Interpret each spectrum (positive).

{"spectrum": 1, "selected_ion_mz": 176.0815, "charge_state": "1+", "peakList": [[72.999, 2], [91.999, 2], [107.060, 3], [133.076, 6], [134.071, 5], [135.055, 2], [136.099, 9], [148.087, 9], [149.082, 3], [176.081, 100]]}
The ion is C9H10N3O+. RT = 11.7 min.
Peak assignments: 107.060 C6H7N2+ (loss of C3H3NO); 133.076 C8H9N2+ (loss of HNCO); 134.071 C7H8N3+ (loss of C2H2O); 135.055 C7H7N2O+ (loss of C2H3N); 148.087 C8H10N3+ (loss of CO); 176.081 precursor

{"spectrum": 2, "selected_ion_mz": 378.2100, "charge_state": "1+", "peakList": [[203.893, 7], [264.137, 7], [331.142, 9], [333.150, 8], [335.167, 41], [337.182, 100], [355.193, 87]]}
Unknown. RT = 8.4 min

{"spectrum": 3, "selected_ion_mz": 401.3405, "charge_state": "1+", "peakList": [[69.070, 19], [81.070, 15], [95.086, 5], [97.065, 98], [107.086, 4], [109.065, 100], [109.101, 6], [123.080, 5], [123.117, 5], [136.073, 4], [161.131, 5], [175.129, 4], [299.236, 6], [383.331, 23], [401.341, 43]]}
The ion is C27H45O2+. RT = 7.9 min.
Peak assignments: 69.070 C5H9+; 81.070 C6H9+; 95.086 C7H11+; 97.065 C6H9O+; 107.086 C8H11+; 109.065 C7H9O+; 109.101 C8H13+; 123.080 C8H11O+; 123.117 C9H15+; 299.236 C21H31O+ (loss of C6H14O); 383.331 C27H43O+ (loss of H2O); 401.341 precursor

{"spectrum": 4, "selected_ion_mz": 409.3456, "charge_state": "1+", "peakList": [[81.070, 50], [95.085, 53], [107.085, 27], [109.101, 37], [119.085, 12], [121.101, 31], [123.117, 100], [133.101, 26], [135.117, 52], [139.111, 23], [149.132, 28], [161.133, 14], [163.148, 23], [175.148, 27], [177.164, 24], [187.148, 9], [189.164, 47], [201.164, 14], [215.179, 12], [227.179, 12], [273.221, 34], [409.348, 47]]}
The ion is C29H45O+. RT = 7.2 min.
Peak assignments: 81.070 C6H9+; 95.085 C7H11+; 107.085 C8H11+; 109.101 C8H13+; 119.085 C9H11+; 121.101 C9H13+; 123.117 C9H15+; 133.101 C10H13+; 135.117 C10H15+; 139.111 C9H15O+; 149.132 C11H17+; 161.133 C12H17+; 163.148 C12H19+; 175.148 C13H19+; 177.164 C13H21+; 187.148 C14H19+; 189.164 C14H21+; 201.164 C15H21+; 215.179 C16H23+ (loss of C13H22O); 227.179 C17H23+ (loss of C12H22O); 273.221 C19H29O+ (loss of C10H16); 409.348 precursor

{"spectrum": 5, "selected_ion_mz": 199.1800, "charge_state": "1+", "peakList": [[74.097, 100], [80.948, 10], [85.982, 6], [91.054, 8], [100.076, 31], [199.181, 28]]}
Ion C11H23N2O+, likely [M+H]+ of C11H22N2O; structure open. Likely class: Organic carbonic acids and derivatives. RT = 8.2 min.
Peak assignments: 74.097 C4H12N+ (loss of C7H11NO); 91.054 C7H7+ (loss of C4H16N2O); 100.076 C5H10NO+ (loss of C6H13N); 199.181 precursor
Possible structures for C11H22N2O [M+H]+ (probability): 3-cyclohexyl-1,1-diethylurea, CCN(CC)C(=O)NC1CCCCC1, p=0.27; none of these, p=0.73

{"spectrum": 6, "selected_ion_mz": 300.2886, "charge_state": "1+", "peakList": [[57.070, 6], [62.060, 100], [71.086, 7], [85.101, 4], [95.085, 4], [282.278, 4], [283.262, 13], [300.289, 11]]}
Putatively Palmitoylethanolamide (C18H37NO2, [M+H]+): CCCCCCCCCCCCCCCC(=O)NCCO In shorthand, NAE 16:0. Branching and double-bond position are not determined by this spectrum. RT = 7.3 min.
Peak assignments: 57.070 C4H9+; 62.060 C2H8NO+; 71.086 C5H11+; 85.101 C6H13+; 95.085 C7H11+; 282.278 C18H36NO+ (loss of H2O); 283.262 C18H35O2+ (loss of NH3); 300.289 precursor

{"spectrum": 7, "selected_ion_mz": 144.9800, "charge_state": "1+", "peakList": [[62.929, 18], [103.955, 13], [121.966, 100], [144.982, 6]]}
No annotation. RT = 11.2 min

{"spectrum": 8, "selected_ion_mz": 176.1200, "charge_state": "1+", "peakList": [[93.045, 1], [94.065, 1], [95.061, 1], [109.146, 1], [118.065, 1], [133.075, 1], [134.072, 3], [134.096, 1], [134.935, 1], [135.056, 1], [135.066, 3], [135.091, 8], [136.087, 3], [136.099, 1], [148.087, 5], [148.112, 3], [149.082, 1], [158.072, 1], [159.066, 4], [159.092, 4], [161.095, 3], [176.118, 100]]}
The ion is C10H14N3+. RT = 11.8 min.
Peak assignments: 93.045 C5H5N2+ (loss of C5H9N); 94.065 C6H8N+ (loss of C4H6N2); 95.061 C5H7N2+ (loss of C5H7N); 118.065 C8H8N+ (loss of C2H6N2); 133.075 C8H9N2+ (loss of C2H5N); 134.072 C7H8N3+ (loss of C3H6); 134.096 C9H12N+ (loss of CH2N2); 135.091 C8H11N2+ (loss of C2H3N); 136.087 C7H10N3+ (loss of C3H4); 136.099 C8H12N2+•; 148.087 C8H10N3+ (loss of C2H4); 159.092 C10H11N2+ (loss of NH3); 161.095 C9H11N3+•; 176.118 precursor

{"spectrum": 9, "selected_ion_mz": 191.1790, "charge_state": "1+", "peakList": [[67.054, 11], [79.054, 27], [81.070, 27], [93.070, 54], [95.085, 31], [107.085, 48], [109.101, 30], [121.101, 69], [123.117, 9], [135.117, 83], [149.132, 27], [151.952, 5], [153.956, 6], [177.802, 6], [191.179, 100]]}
The ion is C14H23+. RT = 8.0 min.
Peak assignments: 67.054 C5H7+ (loss of C9H16); 79.054 C6H7+ (loss of C8H16); 81.070 C6H9+ (loss of C8H14); 93.070 C7H9+ (loss of C7H14); 95.085 C7H11+ (loss of C7H12); 107.085 C8H11+ (loss of C6H12); 109.101 C8H13+ (loss of C6H10); 121.101 C9H13+ (loss of C5H10); 123.117 C9H15+ (loss of C5H8); 135.117 C10H15+ (loss of C4H8); 149.132 C11H17+ (loss of C3H6); 191.179 precursor

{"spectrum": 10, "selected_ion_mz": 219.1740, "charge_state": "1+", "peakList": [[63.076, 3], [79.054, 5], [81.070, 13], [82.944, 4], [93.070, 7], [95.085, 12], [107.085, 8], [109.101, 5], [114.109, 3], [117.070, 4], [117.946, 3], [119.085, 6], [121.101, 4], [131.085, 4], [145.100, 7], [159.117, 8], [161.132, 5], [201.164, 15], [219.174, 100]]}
The ion is C15H23O+. RT = 7.2 min.
Peak assignments: 79.054 C6H7+ (loss of C9H16O); 81.070 C6H9+ (loss of C9H14O); 93.070 C7H9+ (loss of C8H14O); 95.085 C7H11+ (loss of C8H12O); 107.085 C8H11+ (loss of C7H12O); 109.101 C8H13+ (loss of C7H10O); 117.070 C9H9+ (loss of C6H14O); 119.085 C9H11+ (loss of C6H12O); 121.101 C9H13+ (loss of C6H10O); 131.085 C10H11+ (loss of C5H12O); 145.100 C11H13+ (loss of C4H10O); 159.117 C12H15+ (loss of C3H8O); 161.132 C12H17+ (loss of C3H6O); 201.164 C15H21+ (loss of H2O); 219.174 precursor

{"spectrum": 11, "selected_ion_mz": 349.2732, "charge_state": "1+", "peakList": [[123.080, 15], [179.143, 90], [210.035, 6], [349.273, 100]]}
The ion is C22H37O3+. RT = 8.0 min.
Peak assignments: 123.080 C8H11O+; 179.143 C12H19O+ (loss of C10H18O2); 349.273 precursor

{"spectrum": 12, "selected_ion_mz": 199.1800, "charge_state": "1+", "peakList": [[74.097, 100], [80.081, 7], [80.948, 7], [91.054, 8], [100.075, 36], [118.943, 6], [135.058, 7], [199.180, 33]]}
Ion C11H23N2O+, likely [M+H]+ of C11H22N2O; structure open. RT = 8.7 min.
Peak assignments: 74.097 C4H12N+ (loss of C7H11NO); 91.054 C7H7+ (loss of C4H16N2O); 100.075 C5H10NO+ (loss of C6H13N); 199.180 precursor
Possible structures for C11H22N2O [M+H]+ (probability): 3-cyclohexyl-1,1-diethylurea, CCN(CC)C(=O)NC1CCCCC1, p=0.27; none of these, p=0.73

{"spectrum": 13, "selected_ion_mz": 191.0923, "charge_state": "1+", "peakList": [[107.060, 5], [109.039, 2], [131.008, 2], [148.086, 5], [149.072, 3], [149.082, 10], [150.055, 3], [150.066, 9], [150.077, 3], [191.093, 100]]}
The ion is C9H11N4O+. RT = 11.7 min.
Peak assignments: 107.060 C6H7N2+ (loss of C3H4N2O); 109.039 C5H5N2O+ (loss of C4H6N2); 148.086 C8H10N3+ (loss of HNCO); 149.072 C8H9N2O+ (loss of CH2N2); 149.082 C7H9N4+ (loss of C2H2O); 150.066 C7H8N3O+ (loss of C2H3N); 191.093 precursor

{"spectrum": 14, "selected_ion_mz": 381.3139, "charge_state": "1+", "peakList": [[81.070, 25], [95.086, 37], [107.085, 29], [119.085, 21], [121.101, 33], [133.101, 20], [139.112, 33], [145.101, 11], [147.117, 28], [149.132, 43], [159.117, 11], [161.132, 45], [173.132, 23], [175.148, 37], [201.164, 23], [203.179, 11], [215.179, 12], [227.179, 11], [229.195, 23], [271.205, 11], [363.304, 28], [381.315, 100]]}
The ion is C27H41O+. RT = 7.2 min.
Peak assignments: 81.070 C6H9+; 95.086 C7H11+; 107.085 C8H11+; 119.085 C9H11+; 121.101 C9H13+; 133.101 C10H13+; 139.112 C9H15O+; 145.101 C11H13+; 147.117 C11H15+; 149.132 C11H17+; 159.117 C12H15+; 161.132 C12H17+; 173.132 C13H17+; 175.148 C13H19+; 201.164 C15H21+ (loss of C12H20O); 203.179 C15H23+ (loss of C12H18O); 215.179 C16H23+ (loss of C11H18O); 227.179 C17H23+ (loss of C10H18O); 229.195 C17H25+ (loss of C10H16O); 271.205 C19H27O+ (loss of C8H14); 363.304 C27H39+ (loss of H2O); 381.315 precursor

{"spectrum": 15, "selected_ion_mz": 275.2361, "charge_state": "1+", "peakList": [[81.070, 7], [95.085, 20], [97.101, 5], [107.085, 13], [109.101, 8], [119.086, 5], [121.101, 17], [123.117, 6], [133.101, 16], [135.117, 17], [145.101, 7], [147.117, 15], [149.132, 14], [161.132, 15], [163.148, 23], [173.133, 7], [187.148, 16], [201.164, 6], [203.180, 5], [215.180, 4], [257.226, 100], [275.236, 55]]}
The ion is C19H31O+. RT = 7.1 min.
Peak assignments: 81.070 C6H9+ (loss of C13H22O); 95.085 C7H11+ (loss of C12H20O); 97.101 C7H13+ (loss of C12H18O); 107.085 C8H11+ (loss of C11H20O); 109.101 C8H13+ (loss of C11H18O); 119.086 C9H11+ (loss of C10H20O); 121.101 C9H13+ (loss of C10H18O); 123.117 C9H15+ (loss of C10H16O); 133.101 C10H13+ (loss of C9H18O); 135.117 C10H15+ (loss of C9H16O); 145.101 C11H13+ (loss of C8H18O); 147.117 C11H15+ (loss of C8H16O); 149.132 C11H17+ (loss of C8H14O); 161.132 C12H17+ (loss of C7H14O); 163.148 C12H19+ (loss of C7H12O); 173.133 C13H17+ (loss of C6H14O); 187.148 C14H19+ (loss of C5H12O); 201.164 C15H21+ (loss of C4H10O); 203.180 C15H23+ (loss of C4H8O); 215.180 C16H23+ (loss of C3H8O); 257.226 C19H29+ (loss of H2O); 275.236 precursor

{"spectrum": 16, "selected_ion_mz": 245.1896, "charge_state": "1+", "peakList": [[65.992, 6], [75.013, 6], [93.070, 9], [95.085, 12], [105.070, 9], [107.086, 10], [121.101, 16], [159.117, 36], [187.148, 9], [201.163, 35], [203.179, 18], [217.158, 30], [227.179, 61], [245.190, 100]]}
The ion is C17H25O+. RT = 8.3 min.
Peak assignments: 93.070 C7H9+ (loss of C10H16O); 95.085 C7H11+ (loss of C10H14O); 105.070 C8H9+ (loss of C9H16O); 107.086 C8H11+ (loss of C9H14O); 121.101 C9H13+ (loss of C8H12O); 159.117 C12H15+ (loss of C5H10O); 187.148 C14H19+ (loss of C3H6O); 201.163 C15H21+ (loss of C2H4O); 203.179 C15H23+ (loss of C2H2O); 217.158 C15H21O+ (loss of C2H4); 227.179 C17H23+ (loss of H2O); 245.190 precursor

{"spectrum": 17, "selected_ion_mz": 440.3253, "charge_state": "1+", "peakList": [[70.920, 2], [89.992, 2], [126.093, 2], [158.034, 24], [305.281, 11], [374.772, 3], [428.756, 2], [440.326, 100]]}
No annotation. RT = 8.2 min

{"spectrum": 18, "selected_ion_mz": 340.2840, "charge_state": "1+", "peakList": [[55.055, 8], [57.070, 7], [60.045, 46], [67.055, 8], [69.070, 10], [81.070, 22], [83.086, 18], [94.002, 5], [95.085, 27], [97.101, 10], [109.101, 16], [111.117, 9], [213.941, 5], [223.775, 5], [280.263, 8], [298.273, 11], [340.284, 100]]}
The ion is C20H38NO3+. RT = 7.2 min.
Peak assignments: 55.055 C4H7+; 57.070 C4H9+; 60.045 C2H6NO+; 67.055 C5H7+; 69.070 C5H9+; 81.070 C6H9+; 83.086 C6H11+; 95.085 C7H11+; 97.101 C7H13+; 109.101 C8H13+; 111.117 C8H15+; 280.263 C18H34NO+ (loss of C2H4O2); 298.273 C18H36NO2+ (loss of C2H2O); 340.284 precursor

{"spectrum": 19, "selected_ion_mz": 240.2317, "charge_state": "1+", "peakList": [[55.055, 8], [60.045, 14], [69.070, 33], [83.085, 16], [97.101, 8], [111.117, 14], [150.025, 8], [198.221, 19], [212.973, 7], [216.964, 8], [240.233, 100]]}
The ion is C15H30NO+. RT = 11.9 min.
Peak assignments: 55.055 C4H7+ (loss of C11H23NO); 60.045 C2H6NO+ (loss of C13H24); 69.070 C5H9+ (loss of C10H21NO); 83.085 C6H11+ (loss of C9H19NO); 97.101 C7H13+ (loss of C8H17NO); 111.117 C8H15+ (loss of C7H15NO); 198.221 C13H28N+ (loss of C2H2O); 240.233 precursor

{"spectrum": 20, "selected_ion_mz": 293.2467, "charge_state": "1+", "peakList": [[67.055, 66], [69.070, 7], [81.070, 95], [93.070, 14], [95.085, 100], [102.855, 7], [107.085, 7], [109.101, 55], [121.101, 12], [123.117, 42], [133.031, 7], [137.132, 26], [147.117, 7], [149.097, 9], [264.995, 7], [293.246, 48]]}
The ion is C19H33O2+. Likely class: Fatty Acyls. RT = 8.5 min.
Peak assignments: 67.055 C5H7+; 69.070 C5H9+; 81.070 C6H9+; 93.070 C7H9+; 95.085 C7H11+ (loss of C12H22O2); 107.085 C8H11+ (loss of C11H22O2); 109.101 C8H13+ (loss of C11H20O2); 121.101 C9H13+ (loss of C10H20O2); 123.117 C9H15+ (loss of C10H18O2); 137.132 C10H17+ (loss of C9H16O2); 147.117 C11H15+ (loss of C8H18O2); 149.097 C10H13O+ (loss of C9H20O); 293.246 precursor

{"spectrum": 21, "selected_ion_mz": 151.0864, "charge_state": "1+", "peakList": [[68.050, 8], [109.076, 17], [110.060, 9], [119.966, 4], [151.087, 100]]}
The ion is C8H11N2O+. RT = 11.7 min.
Peak assignments: 68.050 C4H6N+ (loss of C4H5NO); 109.076 C6H9N2+ (loss of C2H2O); 110.060 C6H8NO+ (loss of C2H3N); 151.087 precursor

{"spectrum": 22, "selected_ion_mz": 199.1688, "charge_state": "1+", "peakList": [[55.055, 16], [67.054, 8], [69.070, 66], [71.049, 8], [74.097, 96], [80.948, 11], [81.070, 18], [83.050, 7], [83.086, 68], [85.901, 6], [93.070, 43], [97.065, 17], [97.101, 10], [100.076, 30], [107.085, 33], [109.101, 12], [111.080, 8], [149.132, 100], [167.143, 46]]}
The ion is C12H23O2+. RT = 8.0 min.
Peak assignments: 55.055 C4H7+ (loss of C8H16O2); 67.054 C5H7+ (loss of C7H16O2); 69.070 C5H9+ (loss of C7H14O2); 71.049 C4H7O+ (loss of C8H16O); 81.070 C6H9+ (loss of C6H14O2); 83.050 C5H7O+ (loss of C7H16O); 83.086 C6H11+ (loss of C6H12O2); 93.070 C7H9+ (loss of C5H14O2); 97.065 C6H9O+ (loss of C6H14O); 97.101 C7H13+ (loss of C5H10O2); 107.085 C8H11+ (loss of C4H12O2); 109.101 C8H13+ (loss of C4H10O2); 111.080 C7H11O+ (loss of C5H12O); 149.132 C11H17+ (loss of CH6O2); 167.143 C11H19O+ (loss of CH4O)

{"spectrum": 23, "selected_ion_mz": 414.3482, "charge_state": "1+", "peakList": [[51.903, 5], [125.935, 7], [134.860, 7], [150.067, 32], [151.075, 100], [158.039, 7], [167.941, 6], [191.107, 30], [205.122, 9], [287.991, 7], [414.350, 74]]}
No annotation. RT = 8.5 min

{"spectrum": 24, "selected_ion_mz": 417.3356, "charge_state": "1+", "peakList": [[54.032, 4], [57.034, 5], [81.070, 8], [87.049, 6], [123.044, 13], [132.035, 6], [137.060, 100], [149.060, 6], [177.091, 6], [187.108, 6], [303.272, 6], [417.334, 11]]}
The ion is C27H45O3+. RT = 7.2 min.
Peak assignments: 57.034 C3H5O+; 81.070 C6H9+; 123.044 C7H7O2+; 137.060 C8H9O2+; 149.060 C9H9O2+; 177.091 C11H13O2+; 417.334 precursor
Possible structures (probability): [16]-Gingerol, CCCCCCCCCCCCCCCC(O)CC(=O)CCc1ccc(O)c(OC)c1 as [M+H-H2O]+, p=0.09; CC(=O)Oc1ccc2c(c1)C(C)C(CCCC(C)CCCC(C)CCCC(C)C)O2 as [M+H]+, p=0.07; none of these, p=0.84

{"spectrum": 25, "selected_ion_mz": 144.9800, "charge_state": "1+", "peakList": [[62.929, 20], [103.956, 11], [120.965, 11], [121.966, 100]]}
No annotation. RT = 10.2 min

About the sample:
Species: Mus musculus
Acquired on: Q Exactive
Preparation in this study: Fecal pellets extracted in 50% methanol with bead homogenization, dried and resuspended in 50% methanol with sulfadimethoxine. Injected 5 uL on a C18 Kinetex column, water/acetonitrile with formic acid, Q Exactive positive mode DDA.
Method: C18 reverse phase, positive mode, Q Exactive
Latitude and longitude as deposited: 40.10 N, 107.25 W
Material: feces
Treatment: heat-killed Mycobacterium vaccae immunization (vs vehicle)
Setting: chronic disruption of rhythms
Social defeat: SHC
Time: day 48
Strain: C57BL/6N
Project: ONR Primary - Stool
Accession: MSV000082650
